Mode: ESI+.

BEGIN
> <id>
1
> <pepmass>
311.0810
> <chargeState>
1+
92.0496 [17] (C6H6N+)
108.0446 [29] (C6H6NO+)
156.0116 [88] (C6H6NO2S+)
156.0770 [100] (C6H10N3O2+)
157.0154 [13]
157.0811 [14]
218.0234 [18] (C6H8N3O4S+ (loss of C6H7N))
245.1035 [29] (C12H13N4O2+ (loss of H2O2S))
246.1068 [10]
311.0811 [54] (C12H15N4O4S+ precursor)
END
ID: C12H14N4O4S, seen as [M+H]+. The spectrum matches Sulfadimethoxine, COc1cc(NS(=O)(=O)c2ccc(N)cc2)nc(OC)n1 (MSI level 2). Could also be Sulfadoxine (COc1ncnc(NS(=O)(=O)c2ccc(N)cc2)c1OC). Observed at 205 s.

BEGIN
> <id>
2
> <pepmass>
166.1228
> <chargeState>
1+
81.0700 [34] (C6H9+ (loss of C4H7NO))
84.9598 [27]
95.0855 [9] (C7H11+ (loss of C3H5NO))
98.0602 [15] (C5H8NO+ (loss of C5H8))
109.0651 [100] (C7H9O+ (loss of C3H7N))
111.0443 [28]
123.0806 [36] (C8H11O+ (loss of C2H5N))
126.0920 [9] (C7H12NO+ (loss of C3H4))
127.0758 [15]
145.0103 [8]
END
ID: Composition C10H16NO+; not identified further. Observed at 205 s.

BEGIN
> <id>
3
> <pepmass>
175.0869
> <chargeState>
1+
96.0446 [100] (C5H6NO+ (loss of C5H5N))
105.0699 [51] (C8H9+ (loss of C2H2N2O))
108.0444 [38] (C6H6NO+ (loss of C4H5N))
110.0603 [24] (C6H8NO+ (loss of C4H3N))
119.0858 [19] (C9H11+ (loss of CN2O))
131.0496 [96] (C9H7O+ (loss of CH4N2))
131.0856 [18]
132.0810 [18] (C9H10N+ (loss of HNCO))
136.1128 [62]
161.0839 [29]
END
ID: Composition C10H11N2O+; not identified further. Observed at 206 s.

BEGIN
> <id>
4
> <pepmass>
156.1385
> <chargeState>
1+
57.0704 [14] (C4H9+ (loss of C5H9NO))
71.0861 [7] (C5H11+ (loss of C4H7NO))
78.9976 [5]
97.0076 [7]
98.0602 [5] (C5H8NO+ (loss of C4H10))
102.0916 [100] (C5H12NO+ (loss of C4H6))
106.9922 [17]
116.1077 [7] (C6H14NO+ (loss of C3H4))
125.0028 [11]
128.9509 [8]
END
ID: Composition C9H18NO+; not identified further. Observed at 208 s.

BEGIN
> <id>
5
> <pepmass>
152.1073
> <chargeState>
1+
58.0657 [4] (C3H8N+ (loss of C6H6O))
81.0338 [7] (C5H5O+ (loss of C4H9N))
96.0445 [5] (C5H6NO+ (loss of C4H8))
110.0603 [5] (C6H8NO+ (loss of C3H6))
123.0680 [4] (C7H9NO+•)
124.0759 [5] (C7H10NO+ (loss of C2H4))
124.1124 [5] (C8H14N+ (loss of CO))
128.0198 [5]
129.0207 [4]
152.1074 [100] (C9H14NO+ precursor)
END
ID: Composition C9H14NO+; not identified further. Observed at 212 s.

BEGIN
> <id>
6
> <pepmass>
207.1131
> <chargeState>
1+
84.9599 [3]
94.0290 [2]
114.0917 [49] (C6H12NO+ (loss of C5H3NO))
133.1015 [2]
140.1075 [9] (C8H14NO+ (loss of C3HNO))
148.1124 [2] (C10H14N+ (loss of CHNO2))
175.0871 [2] (C10H11N2O+ (loss of CH4O))
190.1226 [3]
190.1594 [2]
207.1133 [100] (C11H15N2O2+ precursor)
END
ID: Composition C11H15N2O2+; not identified further. Observed at 214 s.
Ranked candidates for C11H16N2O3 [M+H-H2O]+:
- COC1CC(CO)N(C(=O)c2ccc[nH]2)C1 (0.21)
- something else (0.79)

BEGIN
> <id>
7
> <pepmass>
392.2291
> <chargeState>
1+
69.0703 [18] (C5H9+)
70.0655 [52]
97.0650 [78] (C6H9O+)
99.0442 [38] (C5H7O2+)
101.0599 [33] (C5H9O2+)
109.0652 [24] (C7H9O+)
113.0600 [50] (C6H9O2+)
115.0758 [25] (C6H11O2+)
123.0807 [23] (C8H11O+)
149.0238 [100] (C8H5O3+)
END
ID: Composition C18H34NO8+; not identified further. Observed at 216 s.

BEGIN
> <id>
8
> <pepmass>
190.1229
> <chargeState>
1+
91.0538 [11] (C7H7+ (loss of C5H9NO))
105.0699 [34] (C8H9+ (loss of C4H7NO))
105.9628 [6]
106.0731 [6]
134.0964 [5] (C9H12N+ (loss of C3H4O))
148.0755 [12] (C9H10NO+ (loss of C3H6))
163.1223 [14]
164.1058 [6]
174.0913 [12] (C11H12NO+ (loss of CH4))
190.1229 [100] (C12H16NO+ precursor)
END
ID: Composition C12H16NO+; not identified further. Observed at 216 s.

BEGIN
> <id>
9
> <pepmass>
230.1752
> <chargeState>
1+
107.0857 [10] (C8H11+)
111.0807 [15] (C7H11O+)
119.0859 [10] (C9H11+)
121.1016 [35] (C9H13+)
137.0965 [36] (C9H13O+ (loss of C3H11NO2))
149.1329 [39] (C11H17+ (loss of CH7NO3))
166.1592 [14] (C11H20N+ (loss of CH2O2 + H2O))
177.1278 [50] (C12H17O+ (loss of 2 H2O + NH3))
195.1386 [100] (C12H19O2+ (loss of H2O + NH3))
212.1647 [35] (C12H22NO2+ (loss of H2O))
END
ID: Composition C12H24NO3+; not identified further. Class: Lactones. Observed at 217 s.

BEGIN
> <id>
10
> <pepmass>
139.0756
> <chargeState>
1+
56.9652 [2]
93.0699 [4] (C7H9+ (loss of CH2O2))
95.0855 [4] (C7H11+ (loss of CO2))
97.0649 [12] (C6H9O+ (loss of C2H2O))
110.0966 [2]
111.0806 [2] (C7H11O+ (loss of CO))
111.9685 [3]
113.9636 [4]
121.1017 [7]
139.0759 [100] (C8H11O2+ precursor)
END
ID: Composition C8H11O2+; not identified further. Observed at 219 s.
Ranked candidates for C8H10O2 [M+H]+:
- 2-Acetyl-3,5-dimethylfuran, CC(=O)c1oc(C)cc1C (0.09)
- 3-Acetyl-2,5-dimethylfuran, CC(=O)c1cc(C)oc1C (0.07)
- 1-(4,5-dimethylfuran-2-yl)ethanone, CC(=O)c1cc(C)c(C)o1 (0.04)
- [(E)-hex-2-en-4-ynyl] acetate, CC#CC=CCOC(C)=O (0.03)
- something else (0.77)

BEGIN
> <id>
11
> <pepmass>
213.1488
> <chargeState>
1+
107.0857 [14] (C8H11+)
109.1014 [30] (C8H13+)
111.0807 [23] (C7H11O+)
119.0861 [16] (C9H11+ (loss of C3H10O3))
121.1015 [62] (C9H13+ (loss of C3H8O3))
135.1171 [21] (C10H15+ (loss of C2H6O3))
137.0965 [100] (C9H13O+ (loss of C3H8O2))
149.1327 [46] (C11H17+ (loss of CH2O2 + H2O))
177.1278 [42] (C12H17O+ (loss of 2 H2O))
195.1385 [50] (C12H19O2+ (loss of H2O))
END
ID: C12H21O3+; most likely C12H20O3 as [M+H]+. No structure assigned. Observed at 219 s.

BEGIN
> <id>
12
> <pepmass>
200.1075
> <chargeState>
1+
91.0545 [18] (C7H7+)
98.0601 [14] (C5H8NO+)
105.0702 [100] (C8H9+ (loss of C5H5NO))
108.0446 [26] (C6H6NO+ (loss of C7H8))
110.0602 [12] (C6H8NO+ (loss of C7H6))
111.0683 [12]
128.1438 [11]
160.1119 [14]
167.1080 [9]
174.1281 [17]
END
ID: Best ion formula, uncertain: C13H14NO+. Observed at 223 s.

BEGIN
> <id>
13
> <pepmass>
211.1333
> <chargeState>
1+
105.0339 [23] (C7H5O+)
107.0857 [13] (C8H11+)
123.0806 [26] (C8H11O+ (loss of C4H8O2))
123.1173 [16] (C9H15+ (loss of C3H4O3))
147.1172 [33] (C11H15+ (loss of CH2O2 + H2O))
149.0601 [58] (C9H9O2+ (loss of C3H10O))
151.1122 [100] (C10H15O+ (loss of C2H4O2))
153.0911 [18] (C9H13O2+ (loss of C3H6O))
175.1125 [16] (C12H15O+ (loss of 2 H2O))
193.1231 [22] (C12H17O2+ (loss of H2O))
END
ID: Composition C12H19O3+; not identified further. Observed at 224 s.

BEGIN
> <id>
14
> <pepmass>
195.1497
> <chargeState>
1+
107.0859 [7] (C8H11+ (loss of C3H8N2O))
109.1018 [7] (C8H13+ (loss of C3H6N2O))
111.0810 [9] (C7H11O+ (loss of C4H8N2))
119.0859 [7] (C9H11+ (loss of C2H8N2O))
121.1016 [21] (C9H13+ (loss of C2H6N2O))
137.0966 [34] (C9H13O+ (loss of C2H6N2))
138.1285 [11] (C9H16N+ (loss of C2H3NO))
168.1388 [7] (C10H18NO+ (loss of HCN))
177.1275 [12]
195.1504 [100] (C11H19N2O+ precursor)
END
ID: Composition C11H19N2O+; not identified further. Observed at 225 s.

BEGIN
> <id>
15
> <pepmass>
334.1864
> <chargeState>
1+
69.0703 [27] (C5H9+)
95.0858 [25] (C7H11+)
97.0650 [100] (C6H9O+)
99.0442 [19] (C5H7O2+)
101.0599 [36] (C5H9O2+)
109.0652 [22] (C7H9O+)
113.0600 [44] (C6H9O2+)
115.0755 [24] (C6H11O2+)
123.0808 [26] (C8H11O+)
131.0706 [34] (C6H11O3+)
END
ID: C15H28NO7+; most likely C15H24O7 as [M+NH4]+. No structure assigned. Observed at 225 s.
Ranked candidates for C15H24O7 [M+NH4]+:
- CC1(C)OCC(C2OC(C)(C)OC2C2OC(C)(C)OC2=O)O1 (0.11)
- something else (0.89)

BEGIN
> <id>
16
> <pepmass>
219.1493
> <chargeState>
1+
94.0652 [12] (C6H8N+)
122.0966 [9] (C8H12N+ (loss of C5H7NO))
123.0809 [4] (C8H11O+ (loss of C5H8N2))
152.1077 [18] (C9H14NO+ (loss of C4H5N))
160.1124 [13] (C11H14N+ (loss of C2H5NO))
174.1283 [8] (C12H16N+ (loss of CH3NO))
183.1019 [5]
191.1546 [6] (C12H19N2+ (loss of CO))
202.1239 [9] (C13H16NO+ (loss of NH3))
219.1501 [100] (C13H19N2O+ precursor)
END
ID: C13H19N2O+; most likely C13H18N2O as [M+H]+. No structure assigned. Observed at 226 s.

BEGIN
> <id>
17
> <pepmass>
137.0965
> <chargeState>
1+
67.0547 [12] (C5H7+ (loss of C4H6O))
81.0701 [14] (C6H9+ (loss of C3H4O))
82.9909 [6]
91.0540 [9] (C7H7+ (loss of C2H6O))
93.0698 [8] (C7H9+ (loss of C2H4O))
95.0859 [34] (C7H11+ (loss of C2H2O))
109.1013 [16] (C8H13+ (loss of CO))
119.0862 [8] (C9H11+ (loss of H2O))
137.0968 [100] (C9H13O+ precursor)
END
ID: Composition C9H13O+; not identified further. Observed at 227 s.

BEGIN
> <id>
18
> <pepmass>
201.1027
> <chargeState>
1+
56.0500 [3] (C3H6N+)
91.0544 [6] (C7H7+)
105.0699 [3] (C8H9+ (loss of C4H4N2O))
110.0602 [1] (C6H8NO+ (loss of C6H5N))
111.0679 [2]
118.0654 [12] (C8H8N+ (loss of C4H5NO))
119.0689 [2]
124.0757 [1] (C7H10NO+ (loss of C5H3N))
173.1080 [1] (C11H13N2+ (loss of CO))
201.1028 [100] (C12H13N2O+ precursor)
END
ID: C12H13N2O+; most likely C12H12N2O as [M+H]+. No structure assigned. Observed at 228 s.
Ranked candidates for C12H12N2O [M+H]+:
- 4-benzylidene-2-ethyl-1H-imidazol-5-one, CCC1=NC(=Cc2ccccc2)C(=O)N1 (0.38)
- something else (0.62)

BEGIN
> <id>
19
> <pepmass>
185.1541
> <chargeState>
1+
69.0703 [24] (C5H9+)
83.0856 [16] (C6H11+)
84.9598 [35]
85.0650 [26] (C5H9O+)
105.0336 [20]
109.1013 [24] (C8H13+ (loss of C3H8O2))
123.1172 [100] (C9H15+ (loss of C2H6O2))
127.1118 [17] (C8H15O+ (loss of C3H6O))
149.1326 [18] (C11H17+ (loss of 2 H2O))
167.1434 [21] (C11H19O+ (loss of H2O))
END
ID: C11H21O2+; most likely C11H20O2 as [M+H]+. No structure assigned. Observed at 232 s.
Ranked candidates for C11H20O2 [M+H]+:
- undecane-2,9-dione, CCC(=O)CCCCCCC(C)=O (0.10)
- CCC(=O)C1(C)CC(O)CC1(C)C (0.04)
- something else (0.86)

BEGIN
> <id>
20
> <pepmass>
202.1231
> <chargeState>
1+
87.0442 [9]
100.0757 [20] (C5H10NO+)
105.0701 [100] (C8H9+ (loss of C5H7NO))
109.0653 [45] (C7H9O+ (loss of C6H7N))
123.0808 [8] (C8H11O+ (loss of C5H5N))
141.0908 [9]
145.1019 [10] (C11H13+ (loss of C2H3NO))
162.1280 [22]
168.1468 [9]
169.0863 [26]
END
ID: Best ion formula, uncertain: C13H16NO+. Observed at 233 s.

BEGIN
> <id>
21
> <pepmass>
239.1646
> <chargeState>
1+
59.0496 [5] (C3H7O+)
101.0600 [15] (C5H9O2+)
105.0338 [15] (C7H5O+)
121.1014 [33] (C9H13+)
123.0807 [100] (C8H11O+)
139.1120 [7] (C9H15O+)
149.0600 [4]
163.0757 [11]
163.1120 [15] (C11H15O+ (loss of C3H8O2))
181.1226 [4] (C11H17O2+ (loss of C3H6O))
END
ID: C14H23O3+; most likely C14H22O3 as [M+H]+. No structure assigned. Observed at 234 s.
Ranked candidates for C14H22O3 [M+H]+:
- 2-[(3S,4R)-4-methyl-2-oxo-3-(3-oxobutyl)cyclohexyl]propanal, CC(=O)CCC1C(=O)C(C(C)C=O)CCC1C (0.11)
- CC(=O)CC=C=C1C(C)(C)CC(O)CC1(C)O (0.03)
- something else (0.86)

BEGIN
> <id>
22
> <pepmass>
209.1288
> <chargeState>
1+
94.0289 [100] (C5H4NO+)
95.0323 [2]
111.0558 [5] (C5H7N2O+ (loss of C6H10O))
116.1074 [32] (C6H14NO+ (loss of C5H3NO))
END
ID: Composition C11H17N2O2+; not identified further. Observed at 235 s.

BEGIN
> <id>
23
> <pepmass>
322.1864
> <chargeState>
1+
55.0548 [46] (C4H7+)
57.0341 [100] (C3H5O+)
69.0339 [44] (C4H5O+)
83.0494 [31] (C5H7O+)
93.0702 [28] (C7H9+)
95.0857 [56] (C7H11+)
97.0648 [33] (C6H9O+)
99.0442 [80] (C5H7O2+)
111.0807 [71] (C7H11O+)
113.0600 [38] (C6H9O2+)
END
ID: C14H28NO7+; most likely C14H24O7 as [M+NH4]+. No structure assigned. Observed at 235 s.
Ranked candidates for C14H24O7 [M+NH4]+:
- OCC(COCC1CO1)(COCC1CO1)COCC1CO1 (0.07)
- 1,2,4-tris(oxiran-2-ylmethoxy)pentan-3-ol, CC(OCC1CO1)C(O)C(COCC1CO1)OCC1CO1 (0.03)
- something else (0.90)

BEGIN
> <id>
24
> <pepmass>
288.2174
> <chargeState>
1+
97.0649 [90] (C6H9O+)
99.0442 [86] (C5H7O2+)
111.0807 [100] (C7H11O+)
113.0596 [41] (C6H9O2+)
121.1016 [53] (C9H13+)
123.0808 [80] (C8H11O+)
125.0963 [47] (C8H13O+)
137.0965 [52] (C9H13O+)
149.1334 [54] (C11H17+)
226.1794 [82]
END
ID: Composition C15H30NO4+; not identified further. Observed at 236 s.

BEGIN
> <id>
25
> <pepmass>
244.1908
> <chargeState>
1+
81.0701 [12] (C6H9+)
83.0858 [11] (C6H11+)
95.0855 [8] (C7H11+)
163.1484 [25] (C12H19+ (loss of CH7NO3))
180.1751 [50] (C12H22N+ (loss of CH2O2 + H2O))
181.1591 [10] (C12H21O+ (loss of CH5NO2))
198.1857 [11] (C12H24NO+ (loss of CH2O2))
208.1701 [17] (C13H22NO+ (loss of 2 H2O))
226.1804 [100] (C13H24NO2+ (loss of H2O))
227.1841 [11]
END
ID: C13H26NO3+; most likely C13H25NO3 as [M+H]+. No structure assigned. Class: Fatty Acyls. Observed at 236 s.
Ranked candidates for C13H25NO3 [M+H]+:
- 13-amino-13-oxotridecanoic acid, NC(=O)CCCCCCCCCCCC(=O)O (in silico) (0.21)
- something else (0.79)

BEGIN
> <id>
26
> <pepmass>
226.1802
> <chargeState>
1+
81.0700 [42] (C6H9+)
83.0856 [33] (C6H11+)
95.0858 [42] (C7H11+)
97.1011 [28] (C7H13+)
107.0860 [40] (C8H11+)
121.1016 [37] (C9H13+)
149.1331 [45] (C11H17+ (loss of C2H7NO2))
163.1485 [42] (C12H19+ (loss of CH5NO2))
180.1749 [100] (C12H22N+ (loss of CH2O2))
226.1800 [76] (C13H24NO2+ precursor)
END
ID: Composition C13H24NO2+; not identified further. Co-elutes with scan 24, which gives this ion as a fragment: possibly formed in the source. Observed at 236 s.

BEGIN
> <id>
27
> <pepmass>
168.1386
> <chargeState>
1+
69.0704 [57] (C5H9+ (loss of C5H9NO))
83.0858 [37] (C6H11+ (loss of C4H7NO))
88.9527 [37]
100.1122 [100] (C6H14N+ (loss of C4H4O))
107.0855 [37] (C8H11+ (loss of C2H7NO))
109.0650 [37] (C7H9O+ (loss of C3H9N))
111.0807 [91] (C7H11O+ (loss of C3H7N))
113.0600 [43]
125.0965 [49] (C8H13O+ (loss of C2H5N))
128.1437 [37]
END
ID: Composition C10H18NO+; not identified further. Observed at 240 s.

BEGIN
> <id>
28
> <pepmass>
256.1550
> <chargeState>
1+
59.0497 [53] (C3H7O+)
97.0648 [4] (C6H9O+)
99.0805 [3]
105.0338 [39] (C7H5O+)
117.0913 [6] (C6H13O2+)
121.1013 [5] (C9H13+)
123.0807 [8] (C8H11O+)
149.0601 [4]
163.0756 [100] (C10H11O2+ (loss of C3H11NO2))
164.0788 [8]
END
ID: C13H22NO4+; most likely C13H18O4 as [M+NH4]+. No structure assigned. Observed at 242 s.
Ranked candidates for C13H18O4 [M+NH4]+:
- 1-(2-hydroxypropoxy)propan-2-yl benzoate, CC(O)COCC(C)OC(=O)c1ccccc1 (0.13)
- 1-(1-hydroxypropan-2-yloxy)propan-2-yl benzoate, CC(CO)OCC(C)OC(=O)c1ccccc1 (0.10)
- 2-(2-hydroxypropoxy)propyl benzoate, CC(O)COC(C)COC(=O)c1ccccc1 (0.04)
- 2-(1-hydroxypropan-2-yloxy)propyl benzoate, CC(CO)OC(C)COC(=O)c1ccccc1 (0.03)
- something else (0.70)

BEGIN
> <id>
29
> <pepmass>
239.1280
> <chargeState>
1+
59.0497 [100] (C3H7O+)
60.0530 [28]
86.0966 [10]
94.0289 [9]
105.0337 [78] (C7H5O+)
106.0370 [83]
144.0813 [11]
163.0755 [33] (C10H11O2+ (loss of C3H8O2))
164.0790 [85]
165.0812 [9]
END
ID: C13H19O4+; most likely C13H18O4 as [M+H]+. No structure assigned. Class: Benzene and substituted derivatives. Observed at 242 s.

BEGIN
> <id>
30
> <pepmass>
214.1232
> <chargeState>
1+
95.0855 [4] (C7H11+)
96.0448 [6] (C5H6NO+)
97.0648 [6] (C6H9O+)
123.0677 [4] (C7H9NO+•)
123.0805 [5] (C8H11O+ (loss of C6H5N))
136.0761 [16] (C8H10NO+ (loss of C6H6))
155.0855 [4] (C12H11+ (loss of C2H5NO))
172.0749 [4]
187.0867 [4]
214.1225 [100] (C14H16NO+ precursor)
END
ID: Composition C14H16NO+; not identified further. Observed at 245 s.

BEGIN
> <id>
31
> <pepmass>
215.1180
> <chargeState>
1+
91.0543 [2] (C7H7+)
95.0855 [2] (C7H11+)
97.0647 [4] (C6H9O+)
123.0808 [6] (C8H11O+ (loss of C5H4N2))
136.0760 [2] (C8H10NO+ (loss of C5H5N))
148.0758 [1] (C9H10NO+ (loss of C4H5N))
187.0872 [18] (C11H11N2O+ (loss of C2H4))
196.1124 [1]
215.1179 [100] (C13H15N2O+ precursor)
END
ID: C13H15N2O+; most likely C13H14N2O as [M+H]+. No structure assigned. Observed at 245 s.

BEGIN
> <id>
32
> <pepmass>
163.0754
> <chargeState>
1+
57.0704 [4]
73.0288 [4] (C3H5O2+ (loss of C7H6))
89.0600 [3]
91.0544 [3]
105.0338 [100] (C7H5O+ (loss of C3H6O))
116.0708 [12]
117.0744 [2]
136.1123 [5]
145.1009 [4]
163.0756 [39] (C10H11O2+ precursor)
END
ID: Composition C10H11O2+; not identified further. May be an in-source fragment. Observed at 246 s.

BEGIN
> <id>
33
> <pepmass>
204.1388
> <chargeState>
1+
57.0704 [18] (C4H9+)
85.0650 [8] (C5H9O+)
105.0702 [100] (C8H9+ (loss of C5H9NO))
122.0967 [82] (C8H12N+ (loss of C5H6O))
123.0555 [8]
133.1016 [8] (C10H13+ (loss of C3H5NO))
147.1171 [7] (C11H15+ (loss of C2H3NO))
149.1326 [7] (C11H17+ (loss of C2HNO))
150.0921 [11] (C9H12NO+ (loss of C4H6))
162.1277 [7] (C11H16N+ (loss of C2H2O))
END
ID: Composition C13H18NO+; not identified further. Observed at 247 s.

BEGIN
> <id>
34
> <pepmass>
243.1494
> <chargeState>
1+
97.0653 [4] (C6H9O+)
107.9670 [5]
123.0555 [6] (C6H7N2O+)
123.0811 [4] (C8H11O+)
165.1025 [21] (C9H13N2O+ (loss of C6H6))
169.0860 [4]
198.1286 [4] (C14H16N+ (loss of CH3NO))
201.1029 [7] (C12H13N2O+ (loss of C3H6))
226.1233 [4] (C15H16NO+ (loss of NH3))
243.1495 [100] (C15H19N2O+ precursor)
END
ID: C15H19N2O+; most likely C15H18N2O as [M+H]+. No structure assigned. Observed at 251 s.

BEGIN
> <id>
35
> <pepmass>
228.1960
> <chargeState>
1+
67.0546 [26] (C5H7+)
81.0702 [42] (C6H9+)
83.0857 [44] (C6H11+)
95.0857 [100] (C7H11+)
97.1014 [41] (C7H13+)
109.0650 [21] (C7H9O+)
109.1013 [56] (C8H13+)
123.0805 [20] (C8H11O+)
133.1016 [27] (C10H13+ (loss of C3H13NO2))
175.1483 [66] (C13H19+ (loss of 2 H2O + NH3))
END
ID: Composition C13H26NO2+; not identified further. Class: Fatty Acyls. Observed at 254 s.

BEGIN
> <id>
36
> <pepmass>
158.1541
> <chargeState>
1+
57.0704 [6] (C4H9+)
102.0916 [32] (C5H12NO+ (loss of C4H8))
103.0947 [3]
113.9641 [1]
116.1073 [1]
158.1542 [100] (C9H20NO+ precursor)
END
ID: C9H20NO+; most likely C9H19NO as [M+H]+. No structure assigned. Observed at 256 s.

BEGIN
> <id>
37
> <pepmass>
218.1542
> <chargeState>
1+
91.0541 [5] (C7H7+)
105.0700 [17] (C8H9+)
122.0600 [4] (C7H8NO+ (loss of C7H12))
133.0648 [6] (C9H9O+ (loss of C5H11N))
145.1017 [4] (C11H13+ (loss of C3H7NO))
148.0758 [5] (C9H10NO+ (loss of C5H10))
159.1170 [6] (C12H15+ (loss of C2H5NO))
173.1332 [4] (C13H17+ (loss of CH3NO))
176.1070 [4] (C11H14NO+ (loss of C3H6))
218.1541 [100] (C14H20NO+ precursor)
END
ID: Composition C14H20NO+; not identified further. Observed at 263 s.

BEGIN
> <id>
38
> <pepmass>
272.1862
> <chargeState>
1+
97.0650 [5] (C6H9O+)
109.1015 [5] (C8H13+)
111.0442 [4] (C6H7O2+)
123.0809 [7] (C8H11O+)
137.0962 [4] (C9H13O+)
139.0757 [5] (C8H11O2+)
167.1068 [5] (C10H15O2+)
195.1385 [100] (C12H19O2+ (loss of C2H7NO2))
196.1419 [7]
255.1594 [28] (C14H23O4+ (loss of NH3))
END
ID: Composition C14H26NO4+; not identified further. Observed at 264 s.

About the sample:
Organism or sample type: Homo sapiens
Acquired on: Q Exactive
Study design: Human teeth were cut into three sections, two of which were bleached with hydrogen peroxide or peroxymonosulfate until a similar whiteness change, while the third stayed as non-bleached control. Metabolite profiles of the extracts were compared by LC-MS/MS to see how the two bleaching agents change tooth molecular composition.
Treatment: hydrogen peroxide bleaching
Material: tooth crown (enamel and dentin)
Method: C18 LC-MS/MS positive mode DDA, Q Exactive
Dataset: phase 3 300 human teeth samples
Tags: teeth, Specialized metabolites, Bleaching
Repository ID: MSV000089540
